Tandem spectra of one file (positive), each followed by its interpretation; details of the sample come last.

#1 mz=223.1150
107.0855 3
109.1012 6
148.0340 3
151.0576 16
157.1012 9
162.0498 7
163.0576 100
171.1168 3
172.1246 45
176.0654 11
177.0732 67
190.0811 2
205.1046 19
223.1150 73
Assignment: The ion is C13H19OS+. Likely class: Thiophenols. (p = 1.00). RT 8.0 min.
Peak assignments: m/z 109.1012 C8H13+; m/z 151.0576 C9H11S+ (loss of C4H8O); m/z 157.1012 C12H13+ (loss of CH6OS); m/z 163.0576 C10H11S+ (loss of C3H8O); m/z 172.1246 C13H16+•; m/z 176.0654 C11H12S+•; m/z 177.0732 C11H13S+ (loss of C2H6O); m/z 205.1046 C13H17S+ (loss of H2O); m/z 223.1150 precursor

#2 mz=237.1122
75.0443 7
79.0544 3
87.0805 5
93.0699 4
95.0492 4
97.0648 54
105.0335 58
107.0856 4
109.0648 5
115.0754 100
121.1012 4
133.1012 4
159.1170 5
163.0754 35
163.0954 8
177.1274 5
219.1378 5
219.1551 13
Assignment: Ion C13H17O4+, likely [M+H]+ of C13H16O4; structure open. Likely class: Benzene and substituted derivatives. (p = 0.94). RT 8.1 min.
Peak assignments: m/z 75.0443 C3H7O2+; m/z 87.0805 C5H11O+; m/z 95.0492 C6H7O+; m/z 97.0648 C6H9O+; m/z 105.0335 C7H5O+; m/z 109.0648 C7H9O+; m/z 115.0754 C6H11O2+; m/z 133.1012 C10H13+; m/z 159.1170 C12H15+ (loss of CH2O4); m/z 163.0754 C10H11O2+ (loss of C3H6O2)

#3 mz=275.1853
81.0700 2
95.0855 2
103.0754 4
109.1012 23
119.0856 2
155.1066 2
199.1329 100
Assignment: Ion C14H27O5+, likely [M+H]+ of C14H26O5; structure open. Likely class: Fatty Acyls. (p = 0.97). RT 7.9 min.
Peak assignments: m/z 109.1012 C8H13+; m/z 199.1329 C11H19O3+ (loss of C3H8O2)

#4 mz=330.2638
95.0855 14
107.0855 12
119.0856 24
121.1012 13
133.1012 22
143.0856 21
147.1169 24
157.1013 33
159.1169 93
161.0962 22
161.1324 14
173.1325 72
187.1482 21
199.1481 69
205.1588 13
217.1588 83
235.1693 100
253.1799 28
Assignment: Ion C18H36NO4+, likely [M+NH4]+ of C18H32O4; structure open. (p = 0.90). RT 8.1 min.
Peak assignments: m/z 95.0855 C7H11+; m/z 107.0855 C8H11+; m/z 119.0856 C9H11+; m/z 121.1012 C9H13+; m/z 133.1012 C10H13+; m/z 143.0856 C11H11+; m/z 147.1169 C11H15+; m/z 157.1013 C12H13+; m/z 159.1169 C12H15+; m/z 161.0962 C11H13O+; m/z 161.1324 C12H17+; m/z 173.1325 C13H17+; m/z 199.1481 C15H19+; m/z 217.1588 C15H21O+; m/z 235.1693 C15H23O2+ (loss of C3H13NO2); m/z 253.1799 C15H25O3+ (loss of C3H11NO)

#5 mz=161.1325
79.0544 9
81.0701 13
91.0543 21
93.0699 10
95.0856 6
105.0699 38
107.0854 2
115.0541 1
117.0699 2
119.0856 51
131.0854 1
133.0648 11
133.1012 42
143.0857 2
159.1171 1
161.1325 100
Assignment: The ion is C12H17+. (p = 0.99). RT 8.7 min.
Peak assignments: m/z 79.0544 C6H7+ (loss of C6H10); m/z 81.0701 C6H9+ (loss of C6H8); m/z 91.0543 C7H7+ (loss of C5H10); m/z 93.0699 C7H9+ (loss of C5H8); m/z 95.0856 C7H11+ (loss of C5H6); m/z 105.0699 C8H9+ (loss of C4H8); m/z 119.0856 C9H11+ (loss of C3H6); m/z 133.1012 C10H13+ (loss of C2H4); m/z 161.1325 precursor

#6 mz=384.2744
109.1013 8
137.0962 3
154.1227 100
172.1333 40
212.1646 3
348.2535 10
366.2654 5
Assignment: Ion C21H38NO5+, likely [M+H]+ of C21H37NO5; structure open. Likely class: Fatty Acyls. (p = 0.98). RT 9.0 min.
Peak assignments: m/z 109.1013 C8H13+; m/z 154.1227 C9H16NO+; m/z 172.1333 C9H18NO2+; m/z 348.2535 C21H34NO3+ (loss of 2 H2O)
Ranked candidates for C21H37NO5 [M+H]+: O=C(O)CCCCCCCCCCC(=O)NCC1(CC(=O)O)CCCCC1 (in silico): 19%; something else: 81%

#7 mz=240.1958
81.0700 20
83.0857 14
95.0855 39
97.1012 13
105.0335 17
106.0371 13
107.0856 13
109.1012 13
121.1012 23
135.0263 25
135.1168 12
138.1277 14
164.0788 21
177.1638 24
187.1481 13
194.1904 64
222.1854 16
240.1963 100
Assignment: The ion is C14H26NO2+. (p = 1.00). RT 8.2 min.
Peak assignments: m/z 81.0700 C6H9+; m/z 83.0857 C6H11+; m/z 95.0855 C7H11+; m/z 97.1012 C7H13+; m/z 105.0335 C7H5O+; m/z 107.0856 C8H11+; m/z 109.1012 C8H13+; m/z 121.1012 C9H13+; m/z 135.1168 C10H15+; m/z 138.1277 C9H16N+; m/z 177.1638 C13H21+ (loss of CH5NO2); m/z 187.1481 C14H19+ (loss of 2 H2O + NH3); m/z 194.1904 C13H24N+ (loss of CH2O2); m/z 222.1854 C14H24NO+ (loss of H2O); m/z 240.1963 precursor
Ranked candidates: 14-amino-14-oxotetradecanoic acid, NC(=O)CCCCCCCCCCCCC(=O)O as [M+H-H2O]+ (in silico): 11%; azacyclopentadecane-2,15-dione, O=C1CCCCCCCCCCCCC(=O)N1 as [M+H]+: 9%; 13-cyanotridecanoic acid, N#CCCCCCCCCCCCCC(=O)O as [M+H]+: 5%; something else: 75%

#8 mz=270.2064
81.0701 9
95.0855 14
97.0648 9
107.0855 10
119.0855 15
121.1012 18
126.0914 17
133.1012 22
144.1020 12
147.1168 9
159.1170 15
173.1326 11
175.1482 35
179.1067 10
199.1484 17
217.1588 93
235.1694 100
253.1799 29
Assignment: The ion is C15H28NO3+. (p = 1.00). RT 8.8 min.
Peak assignments: m/z 81.0701 C6H9+; m/z 95.0855 C7H11+; m/z 97.0648 C6H9O+; m/z 107.0855 C8H11+; m/z 119.0855 C9H11+; m/z 121.1012 C9H13+; m/z 133.1012 C10H13+; m/z 147.1168 C11H15+; m/z 159.1170 C12H15+; m/z 173.1326 C13H17+ (loss of C2H11NO3); m/z 175.1482 C13H19+ (loss of C2H9NO3); m/z 199.1484 C15H19+ (loss of H9NO3); m/z 217.1588 C15H21O+ (loss of 2 H2O + NH3); m/z 235.1694 C15H23O2+ (loss of H2O + NH3); m/z 253.1799 C15H25O3+ (loss of NH3)

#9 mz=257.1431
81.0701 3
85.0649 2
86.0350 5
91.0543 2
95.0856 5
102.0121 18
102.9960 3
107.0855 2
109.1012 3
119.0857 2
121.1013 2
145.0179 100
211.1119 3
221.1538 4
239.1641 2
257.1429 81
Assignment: Ion C11H21N4OS+, likely [M+H]+ of C11H20N4OS; structure open. (p = 0.92). RT 8.4 min.
Peak assignments: m/z 95.0856 C7H11+; m/z 257.1429 precursor

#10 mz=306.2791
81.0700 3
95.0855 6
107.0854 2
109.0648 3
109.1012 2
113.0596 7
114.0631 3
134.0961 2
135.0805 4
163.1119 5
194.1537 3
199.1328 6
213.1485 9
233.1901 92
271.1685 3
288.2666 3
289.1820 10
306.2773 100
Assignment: The ion is C20H36NO+. (p = 0.99). RT 8.8 min.
Peak assignments: m/z 95.0855 C7H11+; m/z 135.0805 C9H11O+; m/z 163.1119 C11H15O+; m/z 233.1901 C16H25O+ (loss of C4H11N); m/z 306.2773 precursor

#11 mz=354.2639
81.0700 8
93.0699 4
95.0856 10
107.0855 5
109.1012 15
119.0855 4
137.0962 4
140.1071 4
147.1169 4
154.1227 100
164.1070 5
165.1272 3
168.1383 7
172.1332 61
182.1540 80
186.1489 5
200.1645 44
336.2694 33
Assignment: The ion is C20H36NO4+. (p = 1.00). RT 9.2 min.
Peak assignments: m/z 81.0700 C6H9+; m/z 93.0699 C7H9+; m/z 95.0856 C7H11+; m/z 107.0855 C8H11+; m/z 109.1012 C8H13+; m/z 119.0855 C9H11+; m/z 147.1169 C11H15+; m/z 154.1227 C9H16NO+; m/z 164.1070 C10H14NO+; m/z 168.1383 C10H18NO+; m/z 172.1332 C9H18NO2+; m/z 182.1540 C11H20NO+; m/z 186.1489 C10H20NO2+; m/z 200.1645 C11H22NO2+

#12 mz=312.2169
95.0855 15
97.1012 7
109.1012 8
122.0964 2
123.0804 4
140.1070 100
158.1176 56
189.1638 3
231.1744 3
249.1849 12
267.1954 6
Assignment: The ion is C17H30NO4+. (p = 1.00). RT 8.3 min.
Peak assignments: m/z 95.0855 C7H11+; m/z 97.1012 C7H13+; m/z 109.1012 C8H13+; m/z 123.0804 C8H11O+; m/z 140.1070 C8H14NO+; m/z 158.1176 C8H16NO2+; m/z 249.1849 C16H25O2+ (loss of CH5NO2); m/z 267.1954 C16H27O3+ (loss of CH3NO)

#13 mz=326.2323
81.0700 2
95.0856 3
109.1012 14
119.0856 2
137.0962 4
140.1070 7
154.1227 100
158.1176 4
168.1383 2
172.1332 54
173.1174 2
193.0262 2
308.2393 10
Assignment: The ion is C18H32NO4+. (p = 1.00). RT 8.0 min.
Peak assignments: m/z 109.1012 C8H13+; m/z 140.1070 C8H14NO+; m/z 154.1227 C9H16NO+; m/z 172.1332 C9H18NO2+

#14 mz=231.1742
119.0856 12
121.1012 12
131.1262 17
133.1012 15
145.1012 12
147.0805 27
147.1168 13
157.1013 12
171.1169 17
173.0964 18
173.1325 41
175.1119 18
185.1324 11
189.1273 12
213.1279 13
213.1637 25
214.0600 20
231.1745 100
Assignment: The ion is C16H23O+. (p = 1.00). RT 8.3 min.
Peak assignments: m/z 119.0856 C9H11+; m/z 121.1012 C9H13+; m/z 133.1012 C10H13+ (loss of C6H10O); m/z 145.1012 C11H13+ (loss of C5H10O); m/z 147.0805 C10H11O+ (loss of C6H12); m/z 147.1168 C11H15+ (loss of C5H8O); m/z 157.1013 C12H13+ (loss of C4H10O); m/z 171.1169 C13H15+ (loss of C3H8O); m/z 173.0964 C12H13O+ (loss of C4H10); m/z 173.1325 C13H17+ (loss of C3H6O); m/z 175.1119 C12H15O+ (loss of C4H8); m/z 185.1324 C14H17+ (loss of C2H6O); m/z 189.1273 C13H17O+ (loss of C3H6); m/z 213.1637 C16H21+ (loss of H2O); m/z 231.1745 precursor

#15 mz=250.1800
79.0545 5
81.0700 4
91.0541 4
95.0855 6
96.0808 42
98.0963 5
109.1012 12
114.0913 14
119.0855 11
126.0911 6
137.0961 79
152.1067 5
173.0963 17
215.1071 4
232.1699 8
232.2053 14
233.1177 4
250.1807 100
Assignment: The ion is C15H24NO2+. (p = 1.00). RT 8.0 min.
Peak assignments: m/z 79.0545 C6H7+; m/z 81.0700 C6H9+; m/z 91.0541 C7H7+; m/z 95.0855 C7H11+; m/z 96.0808 C6H10N+; m/z 98.0963 C6H12N+; m/z 109.1012 C8H13+; m/z 114.0913 C6H12NO+; m/z 119.0855 C9H11+; m/z 126.0911 C7H12NO+; m/z 137.0961 C9H13O+; m/z 152.1067 C9H14NO+ (loss of C6H10O); m/z 173.0963 C12H13O+ (loss of C3H11NO); m/z 232.1699 C15H22NO+ (loss of H2O); m/z 250.1807 precursor

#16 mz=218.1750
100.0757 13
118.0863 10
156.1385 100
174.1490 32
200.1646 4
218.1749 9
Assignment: The ion is C11H24NO3+. (p = 1.00). RT 8.6 min.
Peak assignments: m/z 100.0757 C5H10NO+; m/z 118.0863 C5H12NO2+; m/z 156.1385 C9H18NO+ (loss of C2H6O2); m/z 174.1490 C9H20NO2+ (loss of C2H4O); m/z 200.1646 C11H22NO2+ (loss of H2O); m/z 218.1749 precursor

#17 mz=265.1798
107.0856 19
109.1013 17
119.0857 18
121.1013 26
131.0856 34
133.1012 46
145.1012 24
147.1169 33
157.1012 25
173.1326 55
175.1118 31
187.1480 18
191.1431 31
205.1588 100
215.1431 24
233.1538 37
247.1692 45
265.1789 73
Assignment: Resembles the [M+H-2H2O]+ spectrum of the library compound (COC(=O)C1=CC(O)C23OOC1CC2(C)CCC3C(C)C, m/z 261.1485); the precursor differs by +H4. Ion formula C16H25O3+. The link is tentative. RT 8.3 min.
Peak assignments: m/z 107.0856 C8H11+; m/z 109.1013 C8H13+; m/z 119.0857 C9H11+; m/z 121.1013 C9H13+; m/z 131.0856 C10H11+; m/z 133.1012 C10H13+; m/z 145.1012 C11H13+; m/z 147.1169 C11H15+; m/z 173.1326 C13H17+ (loss of C3H8O3); m/z 175.1118 C12H15O+ (loss of C4H10O2); m/z 187.1480 C14H19+ (loss of C2H6O3); m/z 191.1431 C13H19O+ (loss of C3H6O2); m/z 205.1588 C14H21O+ (loss of C2H4O2); m/z 215.1431 C15H19O+ (loss of CH6O2); m/z 233.1538 C15H21O2+ (loss of CH4O); m/z 247.1692 C16H23O2+ (loss of H2O); m/z 265.1789 precursor

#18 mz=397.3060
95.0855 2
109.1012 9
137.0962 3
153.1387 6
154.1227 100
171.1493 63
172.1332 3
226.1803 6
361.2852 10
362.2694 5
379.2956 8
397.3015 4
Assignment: Ion C22H41N2O4+, likely [M+H]+ of C22H40N2O4; structure open. Likely class: Fatty Acyls. (p = 0.85). RT 8.7 min.
Peak assignments: m/z 109.1012 C8H13+; m/z 153.1387 C9H17N2+; m/z 154.1227 C9H16NO+; m/z 171.1493 C9H19N2O+; m/z 226.1803 C13H24NO2+; m/z 361.2852 C22H37N2O2+ (loss of 2 H2O); m/z 362.2694 C22H36NO3+ (loss of H2O + NH3); m/z 379.2956 C22H39N2O3+ (loss of H2O); m/z 397.3015 precursor
Ranked candidates for C22H40N2O4 [M+H]+: NC(=O)CC1(CNC(=O)CCCCCCCCCCCC(=O)O)CCCCC1 (in silico): 11%; something else: 89%

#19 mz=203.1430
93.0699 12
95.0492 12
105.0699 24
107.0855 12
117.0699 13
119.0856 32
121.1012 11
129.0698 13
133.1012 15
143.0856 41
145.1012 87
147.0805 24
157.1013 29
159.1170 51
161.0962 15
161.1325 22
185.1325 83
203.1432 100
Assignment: Level 3: related to the [M+H-2H2O]+ ion of Dihydrojasmonic Acid, CCCCCC1C(=O)CCC1CC(=O)O, with +C2H2 (+26.0157 Da). Ion formula C14H19O+. Likely change: C2H2 more (two carbons and a double bond). The formula is firmer than the structure. RT 9.0 min.
Peak assignments: m/z 93.0699 C7H9+; m/z 95.0492 C6H7O+; m/z 105.0699 C8H9+ (loss of C6H10O); m/z 107.0855 C8H11+ (loss of C6H8O); m/z 117.0699 C9H9+ (loss of C5H10O); m/z 119.0856 C9H11+ (loss of C5H8O); m/z 121.1012 C9H13+ (loss of C5H6O); m/z 133.1012 C10H13+ (loss of C4H6O); m/z 143.0856 C11H11+ (loss of C3H8O); m/z 145.1012 C11H13+ (loss of C3H6O); m/z 147.0805 C10H11O+ (loss of C4H8); m/z 157.1013 C12H13+ (loss of C2H6O); m/z 159.1170 C12H15+ (loss of C2H4O); m/z 161.0962 C11H13O+ (loss of C3H6); m/z 161.1325 C12H17+ (loss of C2H2O); m/z 185.1325 C14H17+ (loss of H2O); m/z 203.1432 precursor

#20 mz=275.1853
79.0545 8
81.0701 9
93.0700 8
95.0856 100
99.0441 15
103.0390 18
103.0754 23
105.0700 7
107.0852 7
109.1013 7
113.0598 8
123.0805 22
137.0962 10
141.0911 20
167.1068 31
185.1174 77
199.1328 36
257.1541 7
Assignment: The ion is C14H27O5+. (p = 0.99). RT 8.5 min.
Peak assignments: m/z 79.0545 C6H7+; m/z 81.0701 C6H9+; m/z 93.0700 C7H9+; m/z 95.0856 C7H11+; m/z 99.0441 C5H7O2+; m/z 103.0390 C4H7O3+; m/z 103.0754 C5H11O2+; m/z 105.0700 C8H9+; m/z 107.0852 C8H11+; m/z 109.1013 C8H13+; m/z 113.0598 C6H9O2+; m/z 123.0805 C8H11O+; m/z 137.0962 C9H13O+; m/z 141.0911 C8H13O2+; m/z 185.1174 C10H17O3+ (loss of C4H10O2); m/z 199.1328 C11H19O3+ (loss of C3H8O2)

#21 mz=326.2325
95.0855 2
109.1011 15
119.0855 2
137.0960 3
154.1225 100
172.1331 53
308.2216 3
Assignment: The ion is C18H32NO4+. (p = 1.00). RT 8.9 min.
Peak assignments: m/z 109.1011 C8H13+; m/z 154.1225 C9H16NO+; m/z 172.1331 C9H18NO2+

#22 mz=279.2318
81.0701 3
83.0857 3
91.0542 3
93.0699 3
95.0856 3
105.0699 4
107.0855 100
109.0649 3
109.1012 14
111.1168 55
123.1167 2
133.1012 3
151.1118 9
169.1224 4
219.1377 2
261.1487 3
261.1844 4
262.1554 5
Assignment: The ion is C18H31O2+. (p = 0.99). RT 9.1 min.
Peak assignments: m/z 107.0855 C8H11+; m/z 109.1012 C8H13+; m/z 111.1168 C8H15+; m/z 151.1118 C10H15O+; m/z 169.1224 C10H17O2+

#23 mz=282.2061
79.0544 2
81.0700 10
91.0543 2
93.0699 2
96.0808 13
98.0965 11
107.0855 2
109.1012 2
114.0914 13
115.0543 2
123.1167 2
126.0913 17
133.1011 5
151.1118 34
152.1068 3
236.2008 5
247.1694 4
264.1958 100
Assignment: The ion is C16H28NO3+. (p = 1.00). RT 8.7 min.
Peak assignments: m/z 81.0700 C6H9+; m/z 96.0808 C6H10N+; m/z 98.0965 C6H12N+; m/z 114.0914 C6H12NO+; m/z 126.0913 C7H12NO+; m/z 133.1011 C10H13+; m/z 151.1118 C10H15O+; m/z 236.2008 C15H26NO+ (loss of CH2O2); m/z 264.1958 C16H26NO2+ (loss of H2O)

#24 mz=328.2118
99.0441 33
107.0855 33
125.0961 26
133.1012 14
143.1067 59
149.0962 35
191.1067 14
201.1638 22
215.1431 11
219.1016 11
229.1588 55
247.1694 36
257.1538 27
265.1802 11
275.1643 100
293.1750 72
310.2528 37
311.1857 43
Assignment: Ion C17H30NO5+, likely [M+NH4]+ of C17H26O5; structure open. (p = 0.99). RT 9.2 min.
Peak assignments: m/z 99.0441 C5H7O2+; m/z 107.0855 C8H11+; m/z 125.0961 C8H13O+; m/z 133.1012 C10H13+; m/z 143.1067 C8H15O2+; m/z 149.0962 C10H13O+; m/z 201.1638 C15H21+; m/z 215.1431 C15H19O+; m/z 229.1588 C16H21O+ (loss of CH9NO4); m/z 247.1694 C16H23O2+ (loss of CH7NO3); m/z 257.1538 C17H21O2+ (loss of H9NO3); m/z 265.1802 C16H25O3+ (loss of CH5NO2); m/z 275.1643 C17H23O3+ (loss of 2 H2O + NH3); m/z 293.1750 C17H25O4+ (loss of H2O + NH3); m/z 311.1857 C17H27O5+ (loss of NH3)

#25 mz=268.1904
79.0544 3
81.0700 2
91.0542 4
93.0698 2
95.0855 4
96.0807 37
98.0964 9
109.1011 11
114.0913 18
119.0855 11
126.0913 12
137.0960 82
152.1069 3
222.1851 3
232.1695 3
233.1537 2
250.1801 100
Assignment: The ion is C15H26NO3+. (p = 1.00). RT 7.9 min.
Peak assignments: m/z 96.0807 C6H10N+; m/z 98.0964 C6H12N+; m/z 109.1011 C8H13+; m/z 114.0913 C6H12NO+; m/z 119.0855 C9H11+; m/z 126.0913 C7H12NO+; m/z 137.0960 C9H13O+; m/z 250.1801 C15H24NO2+ (loss of H2O)
Ranked candidates for C15H25NO3 [M+H]+: 2-[1-[(2-oxoazepan-1-yl)methyl]cyclohexyl]acetic acid, O=C(O)CC1(CN2CCCCCC2=O)CCCCC1: 25%; something else: 75%

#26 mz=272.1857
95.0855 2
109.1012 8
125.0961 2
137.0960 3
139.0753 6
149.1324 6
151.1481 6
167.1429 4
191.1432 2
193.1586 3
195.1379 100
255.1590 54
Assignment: The ion is C14H26NO4+. (p = 1.00). RT 8.6 min.
Peak assignments: m/z 109.1012 C8H13+; m/z 139.0753 C8H11O2+; m/z 149.1324 C11H17+; m/z 151.1481 C11H19+; m/z 167.1429 C11H19O+; m/z 195.1379 C12H19O2+ (loss of C2H7NO2); m/z 255.1590 C14H23O4+ (loss of NH3)

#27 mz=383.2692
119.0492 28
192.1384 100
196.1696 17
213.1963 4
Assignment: The ion is C24H35N2O2+. Likely class: Benzene and substituted derivatives. (p = 0.99). RT 8.0 min.
Peak assignments: m/z 119.0492 C8H7O+; m/z 192.1384 C12H18NO+; m/z 196.1696 C12H22NO+; m/z 213.1963 C12H25N2O+

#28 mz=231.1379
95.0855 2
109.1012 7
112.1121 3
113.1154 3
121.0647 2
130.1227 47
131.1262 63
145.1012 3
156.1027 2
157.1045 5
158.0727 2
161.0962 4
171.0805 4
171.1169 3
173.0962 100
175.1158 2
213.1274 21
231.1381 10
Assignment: The ion is C15H19O2+. (p = 1.00). RT 8.0 min.
Peak assignments: m/z 109.1012 C8H13+; m/z 173.0962 C12H13O+ (loss of C3H6O); m/z 213.1274 C15H17O+ (loss of H2O); m/z 231.1381 precursor

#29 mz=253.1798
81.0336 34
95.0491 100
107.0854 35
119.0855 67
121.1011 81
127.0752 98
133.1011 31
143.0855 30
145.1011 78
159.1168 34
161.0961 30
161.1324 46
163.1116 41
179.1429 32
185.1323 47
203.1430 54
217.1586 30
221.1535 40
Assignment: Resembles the [M+H-H2O]+ spectrum of Dihydroartemisinin (CC1CCC2C(C)C(O)OC3OC4(C)CCC1C32OO4, m/z 267.1591); the precursor differs by +H2 -O. That gives C15H25O3+. The formula is firmer than the structure. RT 8.9 min.
Peak assignments: m/z 95.0491 C6H7O+; m/z 107.0854 C8H11+; m/z 119.0855 C9H11+; m/z 121.1011 C9H13+; m/z 133.1011 C10H13+; m/z 159.1168 C12H15+ (loss of C3H10O3); m/z 161.1324 C12H17+ (loss of C3H8O3); m/z 163.1116 C11H15O+ (loss of C4H10O2); m/z 185.1323 C14H17+ (loss of CH8O3); m/z 203.1430 C14H19O+ (loss of CH6O2); m/z 217.1586 C15H21O+ (loss of 2 H2O); m/z 221.1535 C14H21O2+ (loss of CH4O)

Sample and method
Source given for the study: environmental samples
MS platform: Q Exactive
Study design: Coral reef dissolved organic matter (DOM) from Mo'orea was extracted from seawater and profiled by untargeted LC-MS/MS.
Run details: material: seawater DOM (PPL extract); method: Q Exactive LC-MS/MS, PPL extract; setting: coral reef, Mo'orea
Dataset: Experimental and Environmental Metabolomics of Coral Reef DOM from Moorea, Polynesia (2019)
